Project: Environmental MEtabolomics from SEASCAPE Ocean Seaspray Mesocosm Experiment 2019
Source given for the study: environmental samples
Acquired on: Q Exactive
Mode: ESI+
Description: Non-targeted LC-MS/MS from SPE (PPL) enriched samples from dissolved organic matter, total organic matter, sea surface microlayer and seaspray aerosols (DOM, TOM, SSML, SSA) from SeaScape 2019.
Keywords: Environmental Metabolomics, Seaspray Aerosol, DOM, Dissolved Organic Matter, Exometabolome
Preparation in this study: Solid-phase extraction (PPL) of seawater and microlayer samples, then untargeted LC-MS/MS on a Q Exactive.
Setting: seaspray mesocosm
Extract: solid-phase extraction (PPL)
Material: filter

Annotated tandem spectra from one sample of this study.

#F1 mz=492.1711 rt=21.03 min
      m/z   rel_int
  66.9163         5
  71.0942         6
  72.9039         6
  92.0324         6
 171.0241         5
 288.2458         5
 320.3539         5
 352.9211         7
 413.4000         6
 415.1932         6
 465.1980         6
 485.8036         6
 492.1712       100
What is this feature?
Unknown.

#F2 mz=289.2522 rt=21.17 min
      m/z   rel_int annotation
  79.0540         6   C6H7+
  81.0696       100   C6H9+
  83.0852         4  C6H11+
  93.0694         5   C7H9+
  95.0853        16  C7H11+
 107.0852        12  C8H11+
 109.1009        25  C8H13+
 119.0855         7  C9H11+
 121.1009        10  C9H13+
 123.1167        28  C9H15+
 125.0958         8 C8H13O+
 133.1007         7 C10H13+
 135.1165        11 C10H15+
 137.0959        24 C9H13O+
 137.1325         6 C10H17+
 147.1168         8 C11H15+
 149.1324        13 C11H17+
 151.1116        11 C10H15O+
 153.1272         5 C10H17O+
 159.1173         6 C12H15+
 161.1320         4 C12H17+
 163.1478        15 C12H19+
 165.1272         3
 175.1476         5 C13H19+
 177.1633         3
 179.1792        12 C13H23+
 187.1473         4
 189.1630        12 C14H21+
 191.1792         5 C14H23+
 201.1641         6 C15H21+
 203.1791        17 C15H23+
 207.1756         6
 215.1786         8 C16H23+
 233.1900        14 C16H25O+
 271.2415        16 C20H31+
 289.2523        93 precursor
Identity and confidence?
The ion is C20H33O+. Estimated probability 1.00.

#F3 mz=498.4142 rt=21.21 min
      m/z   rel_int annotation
  69.0698         2
  89.0594         2
 105.0698         2
 107.0858         1
 111.1166         9  C8H15+
 119.0855         5  C9H11+
 129.1272         5 C8H17O+
 133.1010        15 C10H13+
 135.1167        24 C10H15+
 161.1322         2
 175.1480        58 C13H19+
 193.1586       100 C13H21O+
 201.1645         3
 219.1743         2
What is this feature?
Ion formula probably C29H56NO5+. Estimated probability 0.51.

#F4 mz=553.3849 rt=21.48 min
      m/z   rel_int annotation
 259.1662         3
 317.2081       100 C18H30NaO3+
 318.2114        18
 319.2141         2
 553.3850        96 precursor
Which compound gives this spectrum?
The ion is C33H54NaO5+. This ion alone may not settle the call. Estimated probability 0.95.

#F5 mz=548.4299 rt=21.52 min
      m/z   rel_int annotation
  62.9833         4
  79.9623         5
 100.1097         6
 114.8655         5
 118.1003         5
 119.0851         9  C9H11+
 123.0919         5
 123.1167         8  C9H15+
 133.1003        19 C10H13+
 135.1165        29 C10H15+
 175.1481        66 C13H19+
 193.1586       100 C13H21O+
 252.0392         5
 292.8654         5
 342.1313         5
 349.3275         5
 353.8301         6
 372.3808         6
 423.1475         5
 431.3617         6
Annotation?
The ion is C33H58NO5+. Estimated probability 0.97.

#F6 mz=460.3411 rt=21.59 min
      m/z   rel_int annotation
  57.0820         2
  73.0644        41  C4H9O+
  95.0846         3
 114.8995         2
 119.0848         6  C9H11+
 121.1001         3
 131.1054         4
 147.1161         3
 149.1314         2
 157.1006         2
 159.1156         4
 171.1147         2
 173.1324         5 C13H17+
 175.1477         7 C13H19+
 177.1634        12 C13H21+
 187.1461         5
 189.1619         3
 199.1474         6 C15H19+
 201.1624         3
 213.1632        12 C16H21+
 227.1779         3
 230.1506         4
 241.1943         2
 242.1525         2
 243.2093         1
 255.2085         2
 269.2257       100 C20H29+
 284.2339         3
 286.2508         4
 312.2313        52 C21H30NO+
 330.2399         5
 334.3553         2
 357.3849         2
 370.2736        16 C24H36NO2+
 397.9919         1
 430.3267         2
Annotation?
The ion is C28H46NO4+. Estimated probability 0.98.

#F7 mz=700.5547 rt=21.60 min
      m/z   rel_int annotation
  50.0655         2
  54.9025         2
  55.0860         2
  57.0695        12   C4H9+
  57.9311         2
  68.9928         2
  71.0851        21  C5H11+
  73.0645         7  C4H9O+
  83.0852         5  C6H11+
  85.1007        20  C6H13+
  87.0438         8 C4H7O2+
  89.0593       100 C4H9O2+
  97.1011         6  C7H13+
 107.0696        11 C4H11O3+
 111.1162         4  C8H15+
 117.0909         6 C6H13O2+
 133.0856        45 C6H13O3+
 137.1186         3
 140.0787         2
 145.1003         5 C11H13+
 172.8358         3
 175.0953         3
 177.1118         8 C8H17O4+
 197.1306         2
 205.1221         5 C13H17O2+
 292.0750         2
 342.7659         4
 378.9189         2
 485.9595         3
 533.1084         2
 570.6100         3
 646.7072         2
 695.1942         2
Identity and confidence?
Ion C36H78NO11+, likely [M+NH4]+ of C36H74O11; structure open. Likely class: Organooxygen compounds. Estimated probability 0.96.
Ranked candidates for C36H74O11 [M+NH4]+: CCCCCCCCCCCCCCCCOCCOCCOCCOCCOCCOCCOCCOCCOCCOCCO: 51%; something else: 49%

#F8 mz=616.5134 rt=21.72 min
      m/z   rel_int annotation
  89.0593         6
  93.0695         2
  95.0853         1
 105.0691         1
 107.0851         3
 119.0852         7  C9H11+
 123.1163         2
 133.0862         6
 133.1007        21 C10H13+
 134.1042         1
 135.1164        33 C10H15+
 136.1196         2
 147.1165         1
 151.0961         1
 161.1321         2
 175.1477        70 C13H19+
 176.1513         4
 177.1120         1
 193.1582       100 C13H21O+
 194.1616         7
 195.1222        13 C8H19O5+
 201.1635         2
 219.1741         1
Identity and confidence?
Precursor ion composition C35H70NO7+; no structure assigned.

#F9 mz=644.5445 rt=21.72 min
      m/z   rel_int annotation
  59.0493         1
  83.0487         2
  89.0594         5
  93.0697         1
  95.0855         1
 101.0593         6 C5H9O2+
 105.0697         2
 107.0702         1
 107.0851         3
 119.0852         7  C9H11+
 121.1009         1
 123.1162         2
 133.0863         6
 133.1009        20 C10H13+
 135.1165        32 C10H15+
 136.1196         1
 145.1012         1
 147.1165         1
 151.0960         1
 159.1015         2
 161.1325         2
 175.1478        66 C13H19+
 176.1508         2
 193.1583       100 C13H21O+
 194.1618         4
 195.1222        11 C8H19O5+
 201.1626         2
 219.1748         2
Best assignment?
Precursor ion composition C37H74NO7+; no structure assigned.

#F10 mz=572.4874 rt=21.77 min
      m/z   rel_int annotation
  57.0696         1
  71.0853         2
  81.0695         2
  85.9603         1
  89.0594         2
  91.0982         1
  95.0850         1
 107.0852         3
 109.1005         2
 119.0854         6  C9H11+
 121.1006         2
 123.1161         3
 133.1010        17 C10H13+
 135.1167        31 C10H15+
 145.1014         1
 151.0962         4 C6H15O4+
 159.1165         2
 161.1319         3
 173.1307         1
 175.1479        67 C13H19+
 193.1585       100 C13H21O+
 201.1642         4
 219.1744         3
 241.2148         2
 456.8581         1
 463.2346         1
Annotation?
Ion formula probably C33H66NO6+. This ion alone may not settle the call. Estimated probability 0.83.

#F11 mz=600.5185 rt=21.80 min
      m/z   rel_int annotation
  81.0697         1
  89.0593         4
  93.0696         1
  95.0852         1
 101.0594         2
 105.0695         1
 107.0850         2
 119.0853         6  C9H11+
 121.1008         2
 123.1166         2
 133.1009        18 C10H13+
 135.1165        30 C10H15+
 145.1009         1
 151.0961         8 C6H15O4+
 159.1161         1
 161.1323         3
 175.1478        66 C13H19+
 193.1583       100 C13H21O+
 194.1612         1
 201.1635         2
 219.1745         1
Which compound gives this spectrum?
Formula C35H66O6 ([M+NH4]+), rings plus double bonds: 3. No structure assigned.

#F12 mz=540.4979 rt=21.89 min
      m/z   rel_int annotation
  93.0694         1
  95.0852         2
 107.0857         3
 119.0852         5  C9H11+
 121.1011         1
 123.1169         2
 128.1383         1
 133.1008        17 C10H13+
 135.1165        26 C10H15+
 137.0965         1
 145.1012         1
 147.1169         2
 159.1165         2
 161.1327         2
 175.1478        64 C13H19+
 193.1583       100 C13H21O+
 201.1642         3
 219.1735         2
 237.1837         2
What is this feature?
Ion formula probably C33H66NO4+. Estimated probability 0.86.

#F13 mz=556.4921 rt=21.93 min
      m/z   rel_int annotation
  93.0695         1
  95.0850         1
 107.0700         2
 107.0849         2
 119.0850         5  C9H11+
 123.1163         2
 133.1008        18 C10H13+
 135.1164        27 C10H15+
 137.0957         1
 159.1162         1
 161.1324         2
 175.1477        63 C13H19+
 193.1582       100 C13H21O+
 201.1637         2
 219.1735         1
Best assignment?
Best formula C33H62O5 as [M+NH4]+; not identified further.

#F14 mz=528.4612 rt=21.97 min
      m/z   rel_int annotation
  81.0697         1
  89.0597         1
 105.0698         1
 107.0701         4 C4H11O3+
 107.0850         2
 119.0852         6  C9H11+
 123.1165         2
 133.1009        19 C10H13+
 135.1165        27 C10H15+
 161.1320         1
 175.1478        65 C13H19+
 193.1583       100 C13H21O+
Which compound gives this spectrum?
Ion formula probably C31H62NO5+. Estimated probability 0.57.

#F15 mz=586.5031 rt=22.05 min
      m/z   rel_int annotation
  57.0700         1
  71.0852         2
  81.0698         1
  85.1009         2
  89.0594         2
  95.0848         2
 105.0697         1
 107.0851         3
 119.0852         6  C9H11+
 123.0801         1
 123.1166         2
 133.1009        21 C10H13+
 135.1165        34 C10H15+
 137.0957         1
 145.1006         1
 147.1165         1
 151.0961         4 C6H15O4+
 161.1326         2
 175.1478        72 C13H19+
 193.1583       100 C13H21O+
 201.1632         1
 219.1746         2
What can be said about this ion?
Ion formula probably C34H68NO6+. Estimated probability 0.51.

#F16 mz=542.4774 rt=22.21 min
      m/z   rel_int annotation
  71.0852         1
  82.9974         1
  85.1012         1
  95.0855         1
 107.0849         1
 119.0854         6  C9H11+
 123.1169         3
 133.1009        20 C10H13+
 135.1166        33 C10H15+
 137.0958         1
 145.1008         2
 147.1163         2
 159.1155         1
 161.1317         3
 175.1479        75 C13H19+
 177.1643         1
 177.1859         1
 193.1584       100 C13H21O+
 201.1637         2
 205.1590         1
 219.1734         3
 373.6700         1
Identity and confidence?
C32H64NO5+ fits the precursor and fragments; [M+NH4]+ of C32H60O5. Structure not assigned.

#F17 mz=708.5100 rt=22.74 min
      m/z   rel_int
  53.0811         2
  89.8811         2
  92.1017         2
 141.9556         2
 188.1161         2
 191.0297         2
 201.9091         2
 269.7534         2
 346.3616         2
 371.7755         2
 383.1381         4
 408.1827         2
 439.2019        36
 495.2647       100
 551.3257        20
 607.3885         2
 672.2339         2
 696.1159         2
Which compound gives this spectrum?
Not annotated.

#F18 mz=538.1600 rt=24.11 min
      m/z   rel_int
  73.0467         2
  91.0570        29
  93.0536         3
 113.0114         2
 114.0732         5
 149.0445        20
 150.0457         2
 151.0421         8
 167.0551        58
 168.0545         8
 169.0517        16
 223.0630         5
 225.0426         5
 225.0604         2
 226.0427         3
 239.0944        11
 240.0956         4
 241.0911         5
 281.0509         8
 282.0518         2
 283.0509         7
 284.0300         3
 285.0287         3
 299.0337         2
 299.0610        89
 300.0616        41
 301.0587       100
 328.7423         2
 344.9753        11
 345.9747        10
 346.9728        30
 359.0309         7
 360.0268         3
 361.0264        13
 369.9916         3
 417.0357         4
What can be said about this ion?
No annotation.
